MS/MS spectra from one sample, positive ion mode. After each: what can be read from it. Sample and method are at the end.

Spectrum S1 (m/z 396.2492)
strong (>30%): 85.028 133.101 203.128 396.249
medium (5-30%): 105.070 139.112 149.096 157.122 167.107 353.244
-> Ion C20H34N3O5+; neutral C20H33N3O5, RDBE 6; structure open. Observed at 3.2 min.
Peak formulas, by exact mass: 396.249: C20H34N3O5+ (precursor); 353.244: C19H33N2O4+ (HNCO lost); 203.128: C10H19O4+; 167.107: C10H15O2+; 157.122: C9H17O2+; 149.096: C10H13O+; 139.112: C9H15O+; 133.101: C10H13+; 105.070: C8H9+; 85.028: C4H5O2+

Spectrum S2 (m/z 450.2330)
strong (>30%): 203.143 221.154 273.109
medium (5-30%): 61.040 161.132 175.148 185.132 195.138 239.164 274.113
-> Ion C20H36NO10+, likely [M+NH4]+ of C20H32O10; structure open. (p = 0.97). Observed at 3.2 min.
Peak formulas, by exact mass: 239.164: C14H23O3+; 221.154: C14H21O2+; 203.143: C14H19O+; 195.138: C12H19O2+; 185.132: C14H17+; 175.148: C13H19+; 161.132: C12H17+

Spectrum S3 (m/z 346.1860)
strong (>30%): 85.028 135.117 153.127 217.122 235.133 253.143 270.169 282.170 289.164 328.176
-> Ion formula C16H28NO7+; adduct and structure open. (p = 0.99). Observed at 3.3 min.
Peak formulas, by exact mass: 328.176: C16H26NO6+ (H2O lost); 289.164: C14H25O6+ (C2H3NO lost); 282.170: C15H24NO4+ (CH2O2 + H2O lost); 270.169: C14H24NO4+ (C2H4O3 lost); 253.143: C14H21O4+ (C2H7NO3 lost); 235.133: C14H19O3+; 217.122: C14H17O2+; 153.127: C10H17O+; 135.117: C10H15+; 85.028: C4H5O2+

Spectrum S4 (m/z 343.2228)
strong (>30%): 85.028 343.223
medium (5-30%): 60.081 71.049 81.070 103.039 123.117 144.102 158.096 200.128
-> Ion C17H31N2O5+, likely [M+H]+ of C17H30N2O5; structure open. (p = 0.74). Observed at 3.3 min.
Chance of each structure for C17H30N2O5 [M+H]+: 0.15 CCCCCC1=NOC(CC(=O)OC(CC(=O)[O-])C[N+](C)(C)C)C1 (in silico); 0.85 something else
Peak formulas, by exact mass: 343.223: C17H31N2O5+ (precursor); 200.128: C10H18NO3+; 158.096: C11H12N+; 144.102: C7H14NO2+; 123.117: C9H15+; 103.039: C4H7O3+; 85.028: C4H5O2+; 81.070: C6H9+; 71.049: C4H7O+; 60.081: C3H10N+

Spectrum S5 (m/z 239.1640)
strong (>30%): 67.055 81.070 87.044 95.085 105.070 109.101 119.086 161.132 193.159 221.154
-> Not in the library, but it fragments like 1-methyl-4-(6-methylhept-5-en-2-yl)-2,3-dioxabicyclo[2.2.2]oct-5-ene (CC(C)=CCCC(C)C12C=CC(C)(CC1)OO2) offset by +1.9793 = +O -CH2. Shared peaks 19, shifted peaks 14. Likely C14H22O3, observed as [M+H]+. The scaffold is a hypothesis. Observed at 3.4 min.
Peak formulas, by exact mass: 221.154: C14H21O2+ (H2O lost); 193.159: C13H21O+ (CH2O2 lost); 161.132: C12H17+ (C2H6O3 lost); 119.086: C9H11+; 109.101: C8H13+; 105.070: C8H9+; 95.085: C7H11+; 87.044: C4H7O2+; 81.070: C6H9+; 67.055: C5H7+

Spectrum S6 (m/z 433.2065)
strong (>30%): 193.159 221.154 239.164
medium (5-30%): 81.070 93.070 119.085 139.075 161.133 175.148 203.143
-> Ion C20H33O10+, likely [M+H]+ of C20H32O10; structure open. (p = 0.78). Observed at 3.4 min.
Peak formulas, by exact mass: 239.164: C14H23O3+; 221.154: C14H21O2+; 203.143: C14H19O+; 193.159: C13H21O+; 175.148: C13H19+; 161.133: C12H17+; 139.075: C8H11O2+; 119.085: C9H11+; 93.070: C7H9+; 81.070: C6H9+

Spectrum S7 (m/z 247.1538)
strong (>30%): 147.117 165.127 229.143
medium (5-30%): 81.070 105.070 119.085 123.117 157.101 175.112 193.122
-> Ion C12H23O5+, likely [M+H]+ of C12H22O5; structure open. (p = 0.99). Observed at 3.4 min.
Chance of each structure for C12H22O5 [M+H]+: 0.43 3-hydroxydodecanedioic acid, O=C(O)CCCCCCCCC(O)CC(=O)O; 0.08 6-hydroxydodecanedioic acid, O=C(O)CCCCCC(O)CCCCC(=O)O; 0.05 5-hydroxydodecanedioic acid, O=C(O)CCCCCCC(O)CCCC(=O)O; 0.44 something else
Peak formulas, by exact mass: 229.143: C12H21O4+ (H2O lost); 193.122: C12H17O2+ (3 H2O lost); 175.112: C12H15O+ (H8O4 lost); 165.127: C11H17O+ (CH6O4 lost); 157.101: C12H13+ (H10O5 lost); 147.117: C11H15+; 123.117: C9H15+; 119.085: C9H11+; 105.070: C8H9+; 81.070: C6H9+

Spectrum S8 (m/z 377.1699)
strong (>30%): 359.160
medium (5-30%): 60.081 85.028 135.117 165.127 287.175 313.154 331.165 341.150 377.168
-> Ion C19H25N2O6+, likely [M+H]+ of C19H24N2O6; structure open. (p = 0.82). Observed at 3.4 min.
Peak formulas, by exact mass: 377.168: C19H25N2O6+ (precursor); 359.160: C19H23N2O5+ (H2O lost); 341.150: C19H21N2O4+ (2 H2O lost); 331.165: C18H23N2O4+ (CH2O2 lost); 313.154: C18H21N2O3+ (CH2O2 + H2O lost); 287.175: C17H23N2O2+ (C2H2O4 lost); 165.127: C11H17O+; 135.117: C10H15+; 85.028: C4H5O2+; 60.081: C3H10N+

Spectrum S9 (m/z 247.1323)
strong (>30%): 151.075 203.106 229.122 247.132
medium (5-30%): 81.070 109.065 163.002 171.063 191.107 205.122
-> Ion formula C15H19O3+; adduct and structure open. Class: Benzopyrans. (p = 1.00). Observed at 3.5 min.
Peak formulas, by exact mass: 247.132: C15H19O3+ (precursor); 229.122: C15H17O2+ (H2O lost); 205.122: C13H17O2+ (C2H2O lost); 203.106: C13H15O2+ (C2H4O lost); 191.107: C12H15O2+ (C3H4O lost); 151.075: C9H11O2+ (C6H8O lost); 109.065: C7H9O+; 81.070: C6H9+

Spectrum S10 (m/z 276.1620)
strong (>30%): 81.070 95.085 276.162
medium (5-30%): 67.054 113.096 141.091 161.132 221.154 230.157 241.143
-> Best formula C13H25NO3S as [M+H]+; not identified further. Observed at 3.5 min.
Peak formulas, by exact mass: 276.162: C13H26NO3S+ (precursor); 230.157: C12H24NOS+ (CH2O2 lost); 161.132: C12H17+; 141.091: C8H13O2+; 113.096: C7H13O+; 95.085: C7H11+; 81.070: C6H9+; 67.054: C5H7+

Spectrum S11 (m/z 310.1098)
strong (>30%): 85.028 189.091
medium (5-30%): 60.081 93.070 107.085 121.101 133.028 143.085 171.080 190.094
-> Ion formula C15H20NO4S+; adduct and structure open. (p = 0.91). Observed at 3.5 min.
Peak formulas, by exact mass: 189.091: C12H13O2+; 171.080: C12H11O+; 143.085: C11H11+; 133.028: C8H5O2+; 121.101: C9H13+; 107.085: C8H11+; 93.070: C7H9+; 85.028: C4H5O2+; 60.081: C3H10N+

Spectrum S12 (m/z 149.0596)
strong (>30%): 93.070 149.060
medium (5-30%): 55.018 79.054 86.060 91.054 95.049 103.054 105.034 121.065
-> Ion formula C9H9O2+; adduct and structure open. (p = 0.99). Observed at 3.5 min.
Peak formulas, by exact mass: 149.060: C9H9O2+ (precursor); 121.065: C8H9O+ (CO lost); 105.034: C7H5O+ (C2H4O lost); 103.054: C8H7+ (CH2O2 lost); 95.049: C6H7O+ (C3H2O lost); 93.070: C7H9+ (C2O2 lost); 91.054: C7H7+ (C2H2O2 lost); 79.054: C6H7+ (C3H2O2 lost); 55.018: C3H3O+ (C6H6O lost)

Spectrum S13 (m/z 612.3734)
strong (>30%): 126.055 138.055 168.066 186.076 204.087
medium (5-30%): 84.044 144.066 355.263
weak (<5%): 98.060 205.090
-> Ion C32H54NO10+, likely [M+H]+ of C32H53NO10; structure open. Class: Steroids and steroid derivatives. (p = 0.98). Observed at 3.5 min.
Chance of each structure for C32H53NO10 [M+H]+: 0.12 CC(=O)NC1C(OC2CCC3(C)C(C2)C(O)C(O)C2C4CCC(C(C)CCC(=O)O)C4(C)CCC23)OC(CO)C(O)C1O; 0.11 CC(=O)NC1C(OC2CCC3(C)C(C2)CC(O)C2C3CC(O)C3(C)C(C(C)CCC(=O)O)CCC23)OC(CO)C(O)C1O; 0.06 CC(=O)NC1C(OC2C(O)C3C4CCC(C(C)CCC(=O)O)C4(C)CCC3C3(C)CCC(O)CC23)OC(CO)C(O)C1O (in silico); 0.71 something else
Peak formulas, by exact mass: 355.263: C24H35O2+; 204.087: C8H14NO5+; 186.076: C8H12NO4+; 168.066: C8H10NO3+; 144.066: C6H10NO3+; 138.055: C7H8NO2+; 126.055: C6H8NO2+; 98.060: C5H8NO+; 84.044: C4H6NO+

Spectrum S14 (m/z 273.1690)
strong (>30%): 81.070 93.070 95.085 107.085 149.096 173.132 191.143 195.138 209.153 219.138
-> Ion C14H25O5+; neutral C14H24O5, RDBE 3; structure open. Observed at 3.6 min.
Peak formulas, by exact mass: 219.138: C14H19O2+ (3 H2O lost); 209.153: C13H21O2+ (CH2O2 + H2O lost); 195.138: C12H19O2+ (C2H6O3 lost); 191.143: C13H19O+ (CH6O4 lost); 173.132: C13H17+; 149.096: C10H13O+; 107.085: C8H11+; 95.085: C7H11+; 93.070: C7H9+; 81.070: C6H9+

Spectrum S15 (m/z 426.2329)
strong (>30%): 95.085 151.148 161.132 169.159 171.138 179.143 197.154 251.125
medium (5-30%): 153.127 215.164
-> Ion C18H36NO10+, likely [M+NH4]+ of C18H32O10; structure open. Class: Fatty Acyls. (p = 0.98). Observed at 3.6 min.
Peak formulas, by exact mass: 215.164: C12H23O3+; 197.154: C12H21O2+; 179.143: C12H19O+; 171.138: C10H19O2+; 169.159: C11H21O+; 161.132: C12H17+; 153.127: C10H17O+; 151.148: C11H19+; 95.085: C7H11+

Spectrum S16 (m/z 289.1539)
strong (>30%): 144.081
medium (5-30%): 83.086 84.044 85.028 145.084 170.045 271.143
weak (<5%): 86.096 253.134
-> Level 4: C16H20N2O3 | [M+H]+. Observed at 3.6 min.
Peak formulas, by exact mass: 271.143: C16H19N2O2+ (H2O lost); 253.134: C16H17N2O+ (2 H2O lost); 144.081: C10H10N+; 86.096: C5H12N+; 85.028: C4H5O2+; 84.044: C4H6NO+; 83.086: C6H11+

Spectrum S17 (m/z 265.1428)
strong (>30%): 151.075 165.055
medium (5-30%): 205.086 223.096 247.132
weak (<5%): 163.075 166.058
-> Ion formula C15H21O4+; adduct and structure open. (p = 1.00). Observed at 3.6 min.
Peak formulas, by exact mass: 247.132: C15H19O3+ (H2O lost); 223.096: C12H15O4+ (C3H6 lost); 205.086: C12H13O3+ (C3H8O lost); 165.055: C9H9O3+; 163.075: C10H11O2+; 151.075: C9H11O2+

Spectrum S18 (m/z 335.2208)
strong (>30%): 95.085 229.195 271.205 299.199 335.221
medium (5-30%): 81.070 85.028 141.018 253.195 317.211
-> Ion formula C20H31O4+; adduct and structure open. (p = 1.00). Observed at 3.7 min.
Peak formulas, by exact mass: 335.221: C20H31O4+ (precursor); 317.211: C20H29O3+ (H2O lost); 299.199: C20H27O2+ (2 H2O lost); 271.205: C19H27O+ (CH2O2 + H2O lost); 253.195: C19H25+ (CH6O4 lost); 229.195: C17H25+; 141.018: C6H5O4+; 95.085: C7H11+; 85.028: C4H5O2+; 81.070: C6H9+

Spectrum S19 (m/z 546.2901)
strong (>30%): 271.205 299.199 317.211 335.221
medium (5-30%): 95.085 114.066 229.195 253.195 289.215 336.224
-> Level 3: related to the [M+NH4]+ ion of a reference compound, CC1(CCOC2OC(CO)C(O)C(O)C2O)CCC23OC2(C1)C(O)CC1C(C)(C(=O)O)CCCC13C, with +O -H2 (+13.9793 Da). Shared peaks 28, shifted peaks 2. Ion C26H44NO11+, neutral C26H40O11. Treat the relationship as a lead only. Observed at 3.7 min.
Peak formulas, by exact mass: 335.221: C20H31O4+; 317.211: C20H29O3+; 299.199: C20H27O2+; 289.215: C19H29O2+; 271.205: C19H27O+; 253.195: C19H25+; 95.085: C7H11+

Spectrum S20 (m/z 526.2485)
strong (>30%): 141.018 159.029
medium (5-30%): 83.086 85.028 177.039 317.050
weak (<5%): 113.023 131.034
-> Ion C22H40NO13+, likely [M+NH4]+ of C22H36O13; structure open. (p = 0.95). Observed at 3.7 min.
Peak formulas, by exact mass: 177.039: C6H9O6+; 159.029: C6H7O5+; 141.018: C6H5O4+; 131.034: C5H7O4+; 113.023: C5H5O3+; 85.028: C4H5O2+; 83.086: C6H11+

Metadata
Organism or sample type: Homo sapiens
Instrument: Q Exactive
Sample metadata: method: C18 RP-UHPLC, positive mode, Q Exactive; material: urine
Title: IIN - Seed Urine Data
Keywords: Urine, Diabetes, Human
MassIVE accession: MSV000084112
